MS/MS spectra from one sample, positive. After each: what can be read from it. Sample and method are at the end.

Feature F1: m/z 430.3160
strong (>30%): 125.096 377.268 [C23H37O4+ loss of 2 H2O + NH3] 395.280 [C23H39O5+ loss of H2O + NH3]
medium (5-30%): 99.044 [C5H7O2+] 107.086 [C8H11+] 123.080 [C8H11O+] 127.112 [C8H15O+] 155.107 [C9H15O2+] 165.127 [C11H17O+] 183.138 [C11H19O2+] 189.128 [C13H17O+] 193.159 [C13H21O+] 207.138 [C13H19O2+] 221.153 [C14H21O2+] 359.258 [C23H35O3+ loss of H9NO3] 378.272 396.283 430.317 [C23H44NO6+ (precursor)]
Result: C23H44NO6+; most likely C23H40O6 as [M+NH4]+. No structure assigned. (p = 0.91). Retention time: 5.2 min.

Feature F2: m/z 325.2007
strong (>30%): 55.055 [C4H7+] 81.070 [C6H9+] 83.049 [C5H7O+] 93.070 [C7H9+] 95.086 [C7H11+] 99.044 [C5H7O2+] 99.080 [C6H11O+] 107.049 [C7H7O+] 107.085 [C8H11+] 109.065 [C7H9O+] 109.101 [C8H13+] 133.065 [C9H9O+] 161.096 [C11H13O+] 177.054 [C10H9O3+] 289.180 [C18H25O3+ loss of 2 H2O] 307.190 [C18H27O4+ loss of H2O] 325.200 [C18H29O5+ (precursor)]
medium (5-30%): 178.062 [C10H10O3+•]
Result: The ion is C18H29O5+. (p = 0.95). Retention time: 5.0 min.

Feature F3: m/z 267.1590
strong (>30%): 99.044 [C5H7O2+] 206.154 209.117 [C12H17O3+ loss of C3H6O] 231.138 [C15H19O2+ loss of 2 H2O] 249.149 [C15H21O3+ loss of H2O] 267.158 [C15H23O4+ (precursor)]
medium (5-30%): 85.065 [C5H9O+] 107.085 [C8H11+] 109.065 [C7H9O+] 113.096 [C7H13O+] 145.101 [C11H13+] 167.107 [C10H15O2+] 171.117 [C13H15+ loss of C2H8O4] 185.132 [C14H17+ loss of CH6O4] 189.127 [C13H17O+ loss of C2H6O3] 191.107 [C12H15O2+ loss of C3H8O2] 203.143 [C14H19O+ loss of CH2O2 + H2O] 213.127 [C15H17O+ loss of 3 H2O]
Result: The ion is C15H23O4+. (p = 1.00). Retention time: 5.1 min.

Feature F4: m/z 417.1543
strong (>30%): 167.070 [C9H11O3+] 181.049 [C9H9O4+] 417.154 [C22H25O8+ (precursor)]
medium (5-30%): 97.101 [C7H13+] 99.044 [C5H7O2+] 125.096 168.073 173.060 [C11H9O2+] 189.112 [C9H17O4+] 191.070 [C11H11O3+] 233.081 [C13H13O4+] 235.096 [C13H15O4+] 387.143 [C21H23O7+ loss of CH2O]
weak (<5%): 107.085 126.099 190.115 205.086 [C12H13O3+] 227.127
Result: The ion is C22H25O8+. Class: Furanoid lignans. (p = 1.00). Retention time: 4.9 min.

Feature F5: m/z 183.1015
strong (>30%): 95.049 [C6H7O+ loss of C4H8O2] 95.085 [C7H11+ loss of C3H4O3] 99.044 [C5H7O2+ loss of C5H8O] 113.964 123.044 [C7H7O2+ loss of C3H8O] 123.080 [C8H11O+ loss of C2H4O2] 125.060 [C7H9O2+ loss of C3H6O] 137.096 [C9H13O+ loss of CH2O2] 155.070 [C8H11O3+ loss of C2H4] 165.091 [C10H13O2+ loss of H2O] 183.102 [C10H15O3+ (precursor)]
medium (5-30%): 93.070 [C7H9+ loss of C3H6O3] 97.065 [C6H9O+ loss of C4H6O2] 131.974 140.047 [C7H8O3+•] 147.080 [C10H11O+ loss of 2 H2O] 155.106 [C9H15O2+ loss of CO] 159.969
Result: The ion is C10H15O3+. (p = 1.00). Retention time: 5.1 min.

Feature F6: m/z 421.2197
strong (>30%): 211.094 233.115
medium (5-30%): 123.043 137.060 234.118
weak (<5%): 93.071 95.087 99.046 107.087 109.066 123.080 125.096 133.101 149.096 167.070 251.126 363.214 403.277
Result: No annotation. Retention time: 5.1 min.

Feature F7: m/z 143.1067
strong (>30%): 71.049 [C4H7O+ loss of C4H8O] 85.065 [C5H9O+ loss of C3H6O] 97.101 [C7H13+ loss of CH2O2] 98.060 107.085 [C8H11+ loss of 2 H2O] 120.024 125.023 125.096 143.107 [C8H15O2+ (precursor)]
medium (5-30%): 55.055 [C4H7+ loss of C4H8O2] 57.070 [C4H9+ loss of C4H6O2] 69.034 [C4H5O+ loss of C4H10O] 73.065 [C4H9O+ loss of C4H6O] 83.049 [C5H7O+ loss of C3H8O] 83.086 [C6H11+ loss of C2H4O2] 97.028 97.065 [C6H9O+ loss of C2H6O] 98.096
Result: The ion is C8H15O2+. (p = 1.00). Retention time: 5.1 min.

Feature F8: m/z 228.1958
strong (>30%): 67.054 [C5H7+] 81.070 [C6H9+] 83.086 [C6H11+] 95.086 [C7H11+] 97.101 [C7H13+] 109.101 [C8H13+] 175.148 [C13H19+ loss of 2 H2O + NH3] 193.159 [C13H21O+ loss of H2O + NH3]
medium (5-30%): 55.055 [C4H7+] 69.070 [C5H9+] 93.070 [C7H9+] 111.080 [C7H11O+] 119.086 [C9H11+] 125.096 133.101 [C10H13+ loss of C3H13NO2] 151.148 [C11H19+ loss of C2H7NO2] 211.169 [C13H23O2+ loss of NH3] 228.196 [C13H26NO2+ (precursor)]
Result: The ion is C13H26NO2+. Class: Fatty Acyls. (p = 1.00). Retention time: 4.9 min.

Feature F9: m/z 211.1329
strong (>30%): 81.033 [C5H5O+] 99.044 [C5H7O2+] 105.033 [C7H5O+] 149.060 [C9H9O2+ loss of C3H10O] 193.122 [C12H17O2+ loss of H2O] 211.132 [C12H19O3+ (precursor)]
medium (5-30%): 81.070 [C6H9+] 83.049 [C5H7O+] 83.085 [C6H11+] 85.065 [C5H9O+] 95.049 [C6H7O+] 119.085 [C9H11+ loss of C3H8O3] 133.101 [C10H13+ loss of C2H6O3] 147.117 [C11H15+ loss of CH2O2 + H2O] 153.091 [C9H13O2+ loss of C3H6O] 157.101 [C12H13+ loss of 3 H2O] 170.096 175.112 [C12H15O+ loss of 2 H2O]
Result: The ion is C12H19O3+. (p = 1.00). Retention time: 4.9 min.

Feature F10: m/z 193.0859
strong (>30%): 133.065 [C9H9O+ loss of C2H4O2] 161.060 [C10H9O2+ loss of CH4O] 193.086 [C11H13O3+ (precursor)]
medium (5-30%): 93.070 [C7H9+] 105.070 [C8H9+ loss of C3H4O3] 107.085 [C8H11+ loss of C3H2O3] 119.085 [C9H11+ loss of C2H2O3] 123.044 [C7H7O2+ loss of C4H6O] 133.101 135.080 [C9H11O+ loss of C2H2O2] 135.117 147.117 162.063 175.112 175.148
weak (<5%): 115.054 135.044 [C8H7O2+ loss of C3H6O] 153.055 [C8H9O3+ loss of C3H4]
Result: The ion is C11H13O3+. (p = 1.00). Retention time: 5.0 min.

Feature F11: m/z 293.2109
strong (>30%): 151.112 [C10H15O+] 293.211 [C18H29O3+ (precursor)]
medium (5-30%): 71.086 [C5H11+] 81.070 [C6H9+] 93.070 [C7H9+] 95.049 [C6H7O+] 95.085 [C7H11+] 99.044 [C5H7O2+] 99.080 [C6H11O+] 107.086 [C8H11+] 109.101 [C8H13+] 123.080 [C8H11O+] 125.096 127.112 [C8H15O+] 137.096 [C9H13O+] 155.107 [C9H15O2+] 163.112 [C11H15O+] 275.200 [C18H27O2+ loss of H2O]
Result: The ion is C18H29O3+. (p = 1.00). Retention time: 4.9 min.

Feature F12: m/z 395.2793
strong (>30%): 125.096
medium (5-30%): 69.034 [C4H5O+] 71.049 [C4H7O+] 85.065 [C5H9O+] 99.044 [C5H7O2+] 107.086 [C8H11+] 109.101 [C8H13+] 127.112 [C8H15O+] 133.101 [C10H13+] 151.112 [C10H15O+] 155.107 [C9H15O2+] 165.127 [C11H17O+] 189.127 [C13H17O+] 209.153 [C13H21O2+] 221.154 [C14H21O2+] 295.226 [C18H31O3+] 359.258 [C23H35O3+ loss of 2 H2O] 377.269 [C23H37O4+ loss of H2O]
Result: The ion is C23H39O5+. (p = 0.98). Retention time: 5.2 min.

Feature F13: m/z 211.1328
strong (>30%): 85.065 [C5H9O+] 99.044 [C5H7O2+] 105.033 [C7H5O+] 113.060 [C6H9O2+ loss of C6H10O] 133.101 [C10H13+ loss of C2H6O3] 149.060 [C9H9O2+ loss of C3H10O]
medium (5-30%): 95.085 [C7H11+] 101.060 [C5H9O2+] 105.070 [C8H9+] 119.085 [C9H11+ loss of C3H8O3] 135.117 [C10H15+ loss of C2H4O3] 147.117 [C11H15+ loss of CH2O2 + H2O] 151.112 [C10H15O+ loss of C2H4O2] 153.091 [C9H13O2+ loss of C3H6O] 170.096 175.112 [C12H15O+ loss of 2 H2O] 193.122 [C12H17O2+ loss of H2O] 211.131 [C12H19O3+ (precursor)]
Result: The ion is C12H19O3+. (p = 1.00). Retention time: 5.1 min.

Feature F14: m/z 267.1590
strong (>30%): 99.044 [C5H7O2+] 191.106 [C12H15O2+ loss of C3H8O2] 209.117 [C12H17O3+ loss of C3H6O] 231.138 [C15H19O2+ loss of 2 H2O] 249.148 [C15H21O3+ loss of H2O] 267.158 [C15H23O4+ (precursor)]
medium (5-30%): 59.049 [C3H7O+] 85.065 [C5H9O+] 93.070 [C7H9+] 95.086 [C7H11+] 99.080 [C6H11O+] 107.086 [C8H11+] 109.065 [C7H9O+] 121.101 [C9H13+] 123.080 [C8H11O+] 149.096 [C10H13O+] 167.107 [C10H15O2+] 189.128 [C13H17O+ loss of C2H6O3]
Result: The ion is C15H23O4+. (p = 1.00). Retention time: 4.9 min.

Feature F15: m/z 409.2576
strong (>30%): 101.060 [C5H9O2+] 409.257 [C23H37O6+ (precursor)]
medium (5-30%): 71.049 [C4H7O+] 83.049 [C5H7O+] 85.065 [C5H9O+] 95.085 [C7H11+] 99.044 [C5H7O2+] 107.085 [C8H11+] 109.065 [C7H9O+] 123.080 [C8H11O+] 125.096 127.112 [C8H15O+] 149.096 [C10H13O+] 155.107 [C9H15O2+] 165.091 [C10H13O2+] 293.173 335.218 391.248 [C23H35O5+ loss of H2O]
Result: Precursor ion composition C23H37O6+; no structure assigned. Retention time: 4.9 min.

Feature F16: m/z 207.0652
strong (>30%): 207.065 [C11H11O4+ (precursor)]
medium (5-30%): 119.049 [C8H7O+ loss of C3H4O3] 147.044 [C9H7O2+ loss of C2H4O2] 151.075 [C9H11O2+ loss of C2O2] 164.047 [C9H8O3+•] 179.070 [C10H11O3+ loss of CO] 192.042 [C10H8O4+•]
weak (<5%): 84.960 91.054 [C7H7+] 121.065 [C8H9O+ loss of C3H2O3] 123.044 [C7H7O2+ loss of C4H4O2] 133.065 [C9H9O+ loss of C2H2O3] 136.052 [C8H8O2+•] 143.997 149.060 [C9H9O2+ loss of C2H2O2] 149.096 174.031 177.054 [C10H9O3+ loss of CH2O]
Result: C11H11O4+; most likely C11H10O4 as [M+H]+. No structure assigned. (p = 0.97). Retention time: 4.8 min.

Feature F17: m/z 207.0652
strong (>30%): 207.065 [C11H11O4+ (precursor)]
medium (5-30%): 84.960 119.049 [C8H7O+ loss of C3H4O3] 143.997 147.044 [C9H7O2+ loss of C2H4O2] 151.075 [C9H11O2+ loss of C2O2] 164.047 [C9H8O3+•] 179.070 [C10H11O3+ loss of CO] 192.042 [C10H8O4+•]
weak (<5%): 91.054 [C7H7+] 121.065 [C8H9O+ loss of C3H2O3] 123.044 [C7H7O2+ loss of C4H4O2] 125.986 136.052 [C8H8O2+•] 149.060 [C9H9O2+ loss of C2H2O2] 149.096 174.031 [C10H6O3+•] 177.055 [C10H9O3+ loss of CH2O]
Result: The ion is C11H11O4+. (p = 1.00). Retention time: 5.0 min.

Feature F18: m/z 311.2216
strong (>30%): 71.049 [C4H7O+] 71.086 [C5H11+] 81.070 [C6H9+] 93.070 [C7H9+] 95.086 [C7H11+] 99.044 [C5H7O2+] 99.080 [C6H11O+] 107.086 [C8H11+] 109.101 [C8H13+] 119.086 [C9H11+] 123.080 [C8H11O+] 125.096 127.112 [C8H15O+] 137.096 [C9H13O+] 151.112 [C10H15O+] 155.107 [C9H15O2+] 275.201 [C18H27O2+ loss of 2 H2O] 293.211 [C18H29O3+ loss of H2O]
Result: The ion is C18H31O4+. (p = 1.00). Retention time: 5.1 min.

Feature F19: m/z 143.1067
strong (>30%): 71.049 [C4H7O+ loss of C4H8O] 85.065 [C5H9O+ loss of C3H6O] 97.101 [C7H13+ loss of CH2O2] 98.060 107.086 [C8H11+ loss of 2 H2O] 120.024 125.023 125.096
medium (5-30%): 55.055 [C4H7+ loss of C4H8O2] 57.070 [C4H9+ loss of C4H6O2] 69.034 [C4H5O+ loss of C4H10O] 73.065 [C4H9O+ loss of C4H6O] 81.070 [C6H9+ loss of C2H6O2] 83.049 [C5H7O+ loss of C3H8O] 83.085 [C6H11+ loss of C2H4O2] 97.028 97.065 [C6H9O+ loss of C2H6O] 143.107 [C8H15O2+ (precursor)]
Result: The ion is C8H15O2+. (p = 1.00). Retention time: 4.9 min.

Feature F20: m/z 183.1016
strong (>30%): 95.049 [C6H7O+ loss of C4H8O2] 113.964 123.044 [C7H7O2+ loss of C3H8O] 123.080 [C8H11O+ loss of C2H4O2] 125.060 [C7H9O2+ loss of C3H6O] 137.096 [C9H13O+ loss of CH2O2] 155.070 [C8H11O3+ loss of C2H4] 165.091 [C10H13O2+ loss of H2O] 183.102 [C10H15O3+ (precursor)]
medium (5-30%): 93.070 [C7H9+ loss of C3H6O3] 95.086 [C7H11+ loss of C3H4O3] 97.065 [C6H9O+ loss of C4H6O2] 99.044 [C5H7O2+ loss of C5H8O] 119.086 [C9H11+ loss of CH2O2 + H2O] 131.974 140.047 [C7H8O3+•] 147.080 [C10H11O+ loss of 2 H2O] 159.969
Result: The ion is C10H15O3+. (p = 1.00). Retention time: 4.9 min.

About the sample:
Source given for the study: built environment
Mass spectrometer: Q Exactive
Extract: 50% ethanol
Material: plastic surface swab
Method: C18 positive ESI Q Exactive Plus
Surface location: elevator_callButton
Setting: office building
Study: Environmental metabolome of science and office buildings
